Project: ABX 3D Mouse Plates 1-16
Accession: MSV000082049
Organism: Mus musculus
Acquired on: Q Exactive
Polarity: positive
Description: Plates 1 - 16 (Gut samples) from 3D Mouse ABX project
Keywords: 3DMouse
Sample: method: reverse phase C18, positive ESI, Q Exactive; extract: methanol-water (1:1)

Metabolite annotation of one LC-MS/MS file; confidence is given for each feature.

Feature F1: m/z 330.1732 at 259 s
56.050:64[C3H6N+] 67.054:54[C5H7+] 76.022:75[C2H6NS+] 79.055:52[C6H7+] 81.070:111[C6H9+] 83.085:34[C6H11+] 86.006:104[C3H4NS+] 88.039:75[C3H6NO2+] 91.054:83[C7H7+] 93.070:146[C7H9+] 95.086:34[C7H11+] 97.011:81[C5H5S+] 99.026:51[C5H7S+] 105.070:45[C8H9+] 119.086:37[C9H11+] 122.027:51[C3H8NO2S+] 131.085:55[C10H11+] 132.011:216[C4H6NO2S+] 133.101:157[C10H13+] 147.117:130[C11H15+] 149.133:68[C11H17+] 157.101:99[C12H13+] 159.117:60[C12H15+] 160.043:36[C6H10NO2S+] 175.112:117[C12H15O+] 177.128:77[C12H17O+] 191.088:51 194.154:75[C12H20NO+] 207.138:38[C13H19O2+] 209.100:150[C12H17OS+] 226.181:141[C13H24NO2+] 252.142:73[C14H22NOS+ (C2H6O3 lost)] 270.152:90[C14H24NO2S+ (C2H4O2 lost)] 284.168:125[C15H26NO2S+ (CH2O2 lost)] 298.147:108[C15H24NO3S+ (CH4O lost)] 330.173:999[precursor]
Which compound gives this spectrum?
Ion formula probably C16H28NO4S+. Estimated probability 0.75.
Ranked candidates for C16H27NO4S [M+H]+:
0.11 COC(=O)CCCCCCC=CCCC1NC(C(=O)O)CS1 (in silico)
0.89 other

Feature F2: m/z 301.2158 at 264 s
57.932:49 62.973:54 69.070:66[C5H9+] 79.054:56[C6H7+] 95.900:58 97.867:48 105.070:61[C8H9+] 111.036:51 117.070:102[C9H9+] 131.086:132[C10H11+] 133.064:61[C9H9O+] 145.101:86[C11H13+] 148.957:58 157.101:147[C12H13+] 163.148:71[C12H19+] 167.816:59 171.117:294[C13H15+] 181.101:109 185.096:110[C13H13O+] 185.133:73[C14H17+] 187.853:69 199.113:116[C14H15O+] 226.920:70 241.196:248[C18H25+ (C2H4O2 lost)] 283.205:285[C20H27O+ (H2O lost)] 301.217:999[precursor]
Best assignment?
The ion is C20H29O2+. Estimated probability 1.00.

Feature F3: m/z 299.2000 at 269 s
67.055:53[C5H7+] 71.086:33[C5H11+] 85.065:30[C5H9O+] 93.070:33[C7H9+] 95.086:38[C7H11+] 105.070:31[C8H9+] 119.085:46[C9H11+] 129.069:39[C10H9+] 131.085:40[C10H11+] 133.065:30[C9H9O+] 143.086:54[C11H11+] 145.065:46[C10H9O+] 155.086:57[C12H11+] 157.101:101[C12H13+] 159.081:52[C11H11O+] 159.117:31[C12H15+] 169.101:138[C13H13+] 171.117:59[C13H15+] 173.097:35[C12H13O+] 173.133:47[C13H17+] 183.117:118[C14H15+] 185.097:35[C13H13O+] 185.133:32[C14H17+] 193.102:37 197.096:95[C14H13O+] 197.133:55[C15H17+] 201.128:104[C14H17O+ (C6H10O lost)] 203.144:34[C14H19O+ (C6H8O lost)] 211.113:111[C15H15O+ (C5H12O lost)] 215.143:212[C15H19O+ (C5H8O lost)] 221.132:30[C17H17+ (C3H10O2 lost)] 239.180:60[C18H23+ (C2H4O2 lost)] 253.195:47[C19H25+ (CH2O2 lost)] 271.205:58[C19H27O+ (CO lost)] 281.190:299[C20H25O+ (H2O lost)] 299.200:999[precursor]
What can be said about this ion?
The ion is C20H27O2+. Estimated probability 1.00.

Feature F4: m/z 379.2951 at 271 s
67.054:149[C5H7+] 72.081:708[C4H10N+] 81.070:107[C6H9+] 147.080:86[C10H11O+] 163.075:139[C10H11O2+] 175.112:114[C12H15O+] 205.169:73 245.190:82[C17H25O+] 249.224:66 273.185:93 290.209:108 311.966:72 339.319:76 344.260:552[C22H34NO2+ (H2O + NH3 lost)] 361.286:999[C22H37N2O2+ (H2O lost)] 379.296:256[precursor]
What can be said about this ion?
C22H39N2O3+; most likely C22H38N2O3 as [M+H]+. No structure assigned. Estimated probability 0.88.

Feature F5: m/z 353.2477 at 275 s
50.928:84 83.086:217[C6H11+] 93.969:104 95.086:157[C7H11+] 96.025:102 143.085:482[C11H11+] 145.102:182[C11H13+] 183.118:137[C14H15+] 223.148:154[C17H19+] 225.164:379[C17H21+] 227.144:98[C16H19O+] 235.149:964[C18H19+] 243.138:172[C16H19O2+] 245.154:140[C16H21O2+] 249.163:141 253.159:961[C18H21O+] 271.170:999[C18H23O2+ (C6H10 lost)] 285.184:221 297.186:538[C20H25O2+ (C4H8 lost)] 317.227:432[C24H29+ (2 H2O lost)] 335.236:749
Best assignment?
The ion is C24H33O2+. Class: Steroids and steroid derivatives. Estimated probability 0.99.

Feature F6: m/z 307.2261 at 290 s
55.018:35[C3H3O+] 55.048:17 67.055:36[C5H7+] 69.070:39[C5H9+] 71.086:37[C5H11+] 79.054:38[C6H7+] 81.070:156[C6H9+] 83.086:31[C6H11+] 93.070:19[C7H9+] 95.049:93[C6H7O+] 95.086:142[C7H11+] 97.065:123[C6H9O+] 99.081:23[C6H11O+] 105.070:24[C8H9+] 123.081:131[C8H11O+] 145.103:26 151.076:34[C9H11O2+] 151.112:142[C10H15O+] 165.128:30[C11H17O+] 173.133:26[C13H17+] 177.127:30[C12H17O+] 275.202:40[C18H27O2+ (CH4O lost)] 284.248:27 307.226:999[precursor]
Annotation?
The ion is C19H31O3+. Estimated probability 0.95.

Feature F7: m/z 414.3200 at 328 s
60.081:171[C3H10N+] 81.070:50[C6H9+] 85.029:999[C4H5O2+] 119.086:211[C9H11+] 144.103:57[C7H14NO2+] 329.104:43 372.888:46 414.322:413[precursor]
Identity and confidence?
Fragments are those of a acylcarnitine. Mass fits CAR 16:1;O, C23H43NO5, as [M+H]+.

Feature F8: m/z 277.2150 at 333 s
55.055:52[C4H7+] 67.055:179[C5H7+] 69.070:74[C5H9+] 71.086:70[C5H11+] 79.054:280[C6H7+] 81.070:293[C6H9+] 83.086:59[C6H11+] 84.960:42 91.055:59[C7H7+] 93.070:539[C7H9+] 95.049:46[C6H7O+] 95.086:191[C7H11+] 99.081:81[C6H11O+] 105.070:223[C8H9+] 107.049:53[C7H7O+] 107.085:360[C8H11+] 109.101:67[C8H13+] 119.086:192[C9H11+] 121.101:289[C9H13+] 131.086:41[C10H11+] 133.064:50[C9H9O+] 133.101:76[C10H13+] 135.080:65[C9H11O+] 135.117:305[C10H15+] 141.128:44[C9H17O+] 145.101:42[C11H13+] 147.117:157[C11H15+] 149.133:180[C11H17+] 151.111:46 159.118:47 161.133:47[C12H17+] 163.112:74[C11H15O+] 163.148:84[C12H19+] 244.859:48 259.207:73[C18H27O+ (H2O lost)] 277.216:999[precursor]
Identity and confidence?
The ion is C18H29O2+. Estimated probability 1.00.

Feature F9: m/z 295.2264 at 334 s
55.018:64[C3H3O+] 55.055:121[C4H7+] 65.051:51 66.070:56 67.054:126[C5H7+] 69.070:151[C5H9+] 71.086:69[C5H11+] 79.054:138[C6H7+] 81.070:126[C6H9+] 83.086:105[C6H11+] 93.070:283[C7H9+] 95.086:261[C7H11+] 97.028:94[C5H5O2+] 99.080:88[C6H11O+] 107.028:58 107.086:116[C8H11+] 107.867:58 109.101:148[C8H13+] 121.101:129[C9H13+] 133.065:999[C9H9O+] 135.117:288[C10H15+] 149.132:100[C11H17+] 151.112:125[C10H15O+] 161.132:76[C12H17+] 179.144:102[C12H19O+] 277.216:393[C18H29O2+ (H2O lost)] 289.786:78 295.226:293[precursor]
What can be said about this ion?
The ion is C18H31O3+. Estimated probability 1.00.

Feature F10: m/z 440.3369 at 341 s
60.081:138[C3H10N+] 81.070:46[C6H9+] 85.029:999[C4H5O2+] 95.085:44[C7H11+] 144.102:96[C7H14NO2+] 145.050:96[C6H9O4+] 440.338:594[precursor]
What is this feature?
CAR 18:2;O, C25H45NO5, [M+H]+; acylcarnitine by its class-specific fragments. The places of the oxygens and of any double bond are not determined.

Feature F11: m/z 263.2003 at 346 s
55.055:165[C4H7+] 67.055:200[C5H7+] 69.070:177[C5H9+] 79.054:312[C6H7+] 81.070:275[C6H9+] 91.054:248[C7H7+] 93.070:675[C7H9+] 95.085:229[C7H11+] 105.070:415[C8H9+] 107.086:302[C8H11+] 109.101:142[C8H13+] 117.070:144[C9H9+] 119.086:459[C9H11+] 121.101:321[C9H13+] 131.086:179[C10H11+] 133.101:539[C10H13+] 135.117:207[C10H15+] 145.101:110[C11H13+] 147.081:157[C10H11O+] 147.117:419[C11H15+] 149.133:204[C11H17+] 157.102:150 161.096:251[C11H13O+] 161.133:348[C12H17+] 163.148:155[C12H19+] 171.117:123 175.112:222[C12H15O+ (C5H12O lost)] 179.107:176[C11H15O2+ (C6H12 lost)] 189.127:100[C13H17O+ (C4H10O lost)] 193.123:206[C12H17O2+ (C5H10 lost)] 203.180:237[C15H23+ (C2H4O2 lost)] 207.138:137[C13H19O2+ (C4H8 lost)] 217.159:117[C15H21O+ (C2H6O lost)] 227.179:112[C17H23+ (2 H2O lost)] 245.190:225[C17H25O+ (H2O lost)] 263.201:999[precursor]
Annotation?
The ion is C17H27O2+. Estimated probability 1.00.

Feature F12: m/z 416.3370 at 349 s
60.081:121[C3H10N+] 85.029:999[C4H5O2+] 145.050:66[C6H9O4+] 416.338:444[precursor]
Annotation?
Fragments are those of a acylcarnitine. Mass fits CAR 16:0;O, C23H45NO5, as [M+H]+.
